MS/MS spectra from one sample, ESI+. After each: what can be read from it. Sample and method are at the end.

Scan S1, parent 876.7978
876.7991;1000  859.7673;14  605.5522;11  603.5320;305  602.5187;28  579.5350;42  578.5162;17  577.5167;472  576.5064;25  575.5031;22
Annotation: Level 3: TG 52:2 | C55H102O6 | [M+NH4]+. It comes off at 723 s.
Annotated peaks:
- m/z 575.5031 C37H67O4+
- m/z 577.5167 C37H69O4+
- m/z 579.5350 C37H71O4+
- m/z 603.5320 C39H71O4+
- m/z 876.7991 C55H106NO6+ (precursor)

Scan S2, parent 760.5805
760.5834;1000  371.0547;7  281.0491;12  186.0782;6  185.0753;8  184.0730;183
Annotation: PC 34:1, C42H82NO8P, [M+H]+; phosphatidylcholine by its class-specific fragments. It comes off at 812 s.
Annotated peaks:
- m/z 184.0730 C5H15NO4P+
- m/z 760.5834 C42H83NO8P+ (precursor)

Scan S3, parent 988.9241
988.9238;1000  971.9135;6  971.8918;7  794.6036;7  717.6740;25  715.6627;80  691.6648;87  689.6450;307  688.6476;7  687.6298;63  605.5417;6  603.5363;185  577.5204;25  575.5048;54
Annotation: triacylglycerol; TG 60:2; C63H118O6; [M+NH4]+. It comes off at 701 s.
Annotated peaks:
- m/z 575.5048 C37H67O4+
- m/z 577.5204 C37H69O4+
- m/z 603.5363 C39H71O4+
- m/z 687.6298 C45H83O4+
- m/z 689.6450 C45H85O4+
- m/z 691.6648 C45H87O4+
- m/z 715.6627 C47H87O4+
- m/z 717.6740 C47H89O4+
- m/z 988.9238 C63H122NO6+ (precursor)

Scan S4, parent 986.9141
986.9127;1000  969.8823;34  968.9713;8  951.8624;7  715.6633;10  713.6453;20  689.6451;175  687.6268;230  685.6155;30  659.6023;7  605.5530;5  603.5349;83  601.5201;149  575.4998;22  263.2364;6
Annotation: [M+NH4]+ of TG 60:3, C63H116O6 (rule-based lipid annotation). It comes off at 683 s.
Annotated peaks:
- m/z 601.5201 C39H69O4+
- m/z 603.5349 C39H71O4+
- m/z 685.6155 C45H81O4+
- m/z 687.6268 C45H83O4+
- m/z 689.6451 C45H85O4+
- m/z 713.6453 C47H85O4+
- m/z 715.6633 C47H87O4+
- m/z 969.8823 C63H117O6+ (NH3 lost)
- m/z 986.9127 C63H120NO6+ (precursor)

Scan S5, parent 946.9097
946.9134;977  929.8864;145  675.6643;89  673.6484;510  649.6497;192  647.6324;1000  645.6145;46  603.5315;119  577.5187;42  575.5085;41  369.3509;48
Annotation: Ion formula probably C61H120NO5+. It comes off at 711 s.
Annotated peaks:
- m/z 369.3509 C27H45+
- m/z 577.5187 C37H69O4+
- m/z 645.6145 C43H81O3+
- m/z 647.6324 C43H83O3+
- m/z 649.6497 C43H85O3+
- m/z 673.6484 C45H85O3+
- m/z 675.6643 C45H87O3+
- m/z 929.8864 C61H117O5+ (NH3 lost)
- m/z 946.9134 C61H120NO5+ (precursor)

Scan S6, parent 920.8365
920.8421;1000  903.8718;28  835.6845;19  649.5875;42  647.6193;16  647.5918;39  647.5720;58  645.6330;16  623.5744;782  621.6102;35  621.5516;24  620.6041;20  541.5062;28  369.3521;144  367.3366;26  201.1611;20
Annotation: Not annotated. It comes off at 698 s.

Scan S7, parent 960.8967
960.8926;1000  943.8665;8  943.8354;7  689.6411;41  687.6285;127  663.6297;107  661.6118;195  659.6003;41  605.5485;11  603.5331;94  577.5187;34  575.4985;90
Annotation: Level 3: TG 58:2 | C61H114O6 | [M+NH4]+. It comes off at 685 s.
Annotated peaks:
- m/z 577.5187 C37H69O4+
- m/z 603.5331 C39H71O4+
- m/z 605.5485 C39H73O4+
- m/z 659.6003 C43H79O4+
- m/z 661.6118 C43H81O4+
- m/z 663.6297 C43H83O4+
- m/z 687.6285 C45H83O4+
- m/z 689.6411 C45H85O4+
- m/z 943.8665 C61H115O6+ (NH3 lost)
- m/z 960.8926 C61H118NO6+ (precursor)

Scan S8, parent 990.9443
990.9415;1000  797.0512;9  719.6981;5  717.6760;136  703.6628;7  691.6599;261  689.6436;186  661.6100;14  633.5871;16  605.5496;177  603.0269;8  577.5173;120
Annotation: Lipid: TG 60:1 (C63H120O6, [M+NH4]+). It comes off at 714 s.
Annotated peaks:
- m/z 577.5173 C37H69O4+
- m/z 605.5496 C39H73O4+
- m/z 633.5871 C41H77O4+
- m/z 661.6100 C43H81O4+
- m/z 689.6436 C45H85O4+
- m/z 691.6599 C45H87O4+
- m/z 717.6760 C47H89O4+
- m/z 990.9415 C63H124NO6+ (precursor)

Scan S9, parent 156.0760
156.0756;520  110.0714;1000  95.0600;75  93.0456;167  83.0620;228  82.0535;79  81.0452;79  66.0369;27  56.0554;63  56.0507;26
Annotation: C6H9N3O2, seen as [M+H]+. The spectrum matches histidine, NC(Cc1cnc[nH]1)C(=O)O (MSI level 2). Belongs to Carboxylic acids and derivatives. It comes off at 1083 s.
Annotated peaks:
- m/z 56.0507 C3H6N+
- m/z 81.0452 C4H5N2+ (C2H5NO2 lost)
- m/z 93.0456 C5H5N2+ (CH5NO2 lost)
- m/z 95.0600 C5H7N2+ (CH3NO2 lost)
- m/z 110.0714 C5H8N3+ histidine immonium
- m/z 156.0756 C6H10N3O2+ (precursor)

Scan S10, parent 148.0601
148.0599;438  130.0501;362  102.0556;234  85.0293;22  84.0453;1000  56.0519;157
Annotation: Best structure, with high confidence: glutamic acid, NC(CCC(=O)O)C(=O)O (C5H9NO4, [M+H]+). Likely class: Carboxylic acids and derivatives. (p = 0.94). It comes off at 1082 s.
Possible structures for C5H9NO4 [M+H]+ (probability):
- glutamic acid, NC(CCC(=O)O)C(=O)O, p=94%
- other, p=6%
Annotated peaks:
- m/z 84.0453 C4H6NO+ (CH2O2 + H2O lost)
- m/z 102.0556 C4H8NO2+ (CH2O2 lost)
- m/z 130.0501 C5H8NO3+ (H2O lost)
- m/z 148.0599 C5H10NO4+ (precursor)

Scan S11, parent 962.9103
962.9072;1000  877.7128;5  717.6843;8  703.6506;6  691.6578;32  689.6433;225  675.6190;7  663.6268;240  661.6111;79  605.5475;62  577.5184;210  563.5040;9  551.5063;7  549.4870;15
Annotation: Level 3: TG 58:1 | C61H116O6 | [M+NH4]+. Only the total of carbons and double bonds is known. It comes off at 699 s.
Annotated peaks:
- m/z 549.4870 C35H65O4+
- m/z 577.5184 C37H69O4+
- m/z 605.5475 C39H73O4+
- m/z 661.6111 C43H81O4+
- m/z 663.6268 C43H83O4+
- m/z 689.6433 C45H85O4+
- m/z 691.6578 C45H87O4+
- m/z 962.9072 C61H120NO6+ (precursor)

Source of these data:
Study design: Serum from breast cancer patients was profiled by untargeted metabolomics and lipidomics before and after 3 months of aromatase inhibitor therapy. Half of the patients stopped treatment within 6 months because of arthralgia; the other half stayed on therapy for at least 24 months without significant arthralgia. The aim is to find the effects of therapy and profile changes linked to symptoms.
Method: positive mode
Run type: pooled QC
Study: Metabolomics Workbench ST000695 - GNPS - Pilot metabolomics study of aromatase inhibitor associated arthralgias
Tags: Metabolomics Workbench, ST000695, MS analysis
